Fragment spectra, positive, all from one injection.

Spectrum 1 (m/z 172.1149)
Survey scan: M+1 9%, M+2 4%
strong (>30%): 57.0706 [C4H9+ (loss of C5H9NS)] 59.9910 [CH2NS+ (loss of C8H16)]
medium (5-30%): 116.0530 [C5H10NS+ (loss of C4H8)]
weak (<5%): 57.9453 60.9689 65.9664 70.8941 163.8483
-> Likely formula C9H17NS ([M+H]+, ion C9H18NS+). Likely class: Isothiocyanates. Confidence 0.94. Observed at 3.1 min.
Candidates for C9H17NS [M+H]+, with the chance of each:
  11% 2-isothiocyanato-2,4,4-trimethylpentane, CC(C)(C)CC(C)(C)N=C=S
  5% CC(C)CCCCCN=C=S (in silico)
  5% 1-isothiocyanato-2,4,4-trimethylpentane, CC(CN=C=S)CC(C)(C)C
  79% none of these

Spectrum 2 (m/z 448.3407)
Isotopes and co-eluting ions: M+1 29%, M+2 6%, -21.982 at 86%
strong (>30%): 85.0288 [C4H5O2+] 448.3414 [C27H46NO4+ precursor]
medium (5-30%): 60.0815 [C3H10N+] 67.0547 [C5H7+] 79.0548 [C6H7+] 81.0704 [C6H9+] 91.0546 [C7H7+] 302.9814 311.6980
weak (<5%): 130.9429
-> C27H45NO4, [M+H]+: CAR 20:4 or an isomer (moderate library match). (acylcarnitine). Observed at 3.1 min.

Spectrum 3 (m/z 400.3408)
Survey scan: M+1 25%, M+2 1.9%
strong (>30%): 85.0289 [C4H5O2+] 213.8855 400.3418 [C23H46NO4+ precursor]
medium (5-30%): 59.9345 60.0814 [C3H10N+] 61.9816 65.0916 69.8808 133.9708 260.2675
-> Ion formula C23H46NO4+; adduct and structure open. Likely class: Fatty Acyls. Confidence 1.00. Observed at 3.1 min.

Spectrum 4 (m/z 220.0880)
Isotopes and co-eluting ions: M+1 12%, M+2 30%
strong (>30%): 220.0886 [C13H15ClN+ precursor]
medium (5-30%): 125.0156 [C7H6Cl+ (loss of C6H9N)] 128.0621 [C10H8+•] 152.0263 [C8H7ClN+ (loss of C5H8)] 163.0310 [C10H8Cl+ (loss of C3H7N)]
weak (<5%): 61.8948 64.0926 69.8805 115.0544 [C9H7+ (loss of C4H8ClN)] 116.0632 141.0696 [C11H9+ (loss of C2H6ClN)] 149.0151 [C9H6Cl+ (loss of C4H9N)] 152.0617 153.0701 154.0771 [C12H10+•] 155.0601 155.0860 [C12H11+ (loss of CH4ClN)] 156.0934 [C12H12+•] 157.0885 [C11H11N+•] 189.0476 [C12H10Cl+ (loss of CH5N)] 191.0612 215.8463
-> Ion formula C13H15ClN+; adduct and structure open. Likely class: Benzene and substituted derivatives. Confidence 0.98. Observed at 3.1 min.

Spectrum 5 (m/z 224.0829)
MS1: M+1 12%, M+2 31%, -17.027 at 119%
strong (>30%): 125.0152 [C7H6Cl+ (loss of C5H9NO)] 179.0620 [C11H12Cl+ (loss of CH3NO)] 207.0569 [C12H12ClO+ (loss of NH3)]
medium (5-30%): 67.0549 [C5H7+ (loss of C7H8ClNO)] 163.0308 [C10H8Cl+ (loss of C2H7NO)] 165.0099 [C9H6ClO+ (loss of C3H9N)] 206.0722 213.8752 224.0834 [C12H15ClNO+ precursor]
weak (<5%): 116.0626 128.0617 129.0703 [C10H9+ (loss of C2H6ClNO)] 151.0314 189.0467 [C12H10Cl+ (loss of H2O + NH3)]
-> Ion formula C12H15ClNO+; adduct and structure open. Likely class: Benzene and substituted derivatives. Confidence 1.00. Observed at 3.1 min.

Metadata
Source: Mus musculus
Mass spectrometer: Thermo Q Exactive Orbitrap
Preparation in this study: Retinas extracted in 80% methanol with isotope-labelled amino acid standards, bead homogenized, dried, reconstituted in water. Z-HILIC/pHILIC column, pH 9 gradient, Q Exactive Orbitrap with polarity switching.
This injection: material: retina; strain: C57BL/6J; treatment: vehicle (PBS); time: postnatal day 17; health: oxygen-induced retinopathy
Project: Exogenous L-serine supply protects against retinopathy of prematurity in a murine model
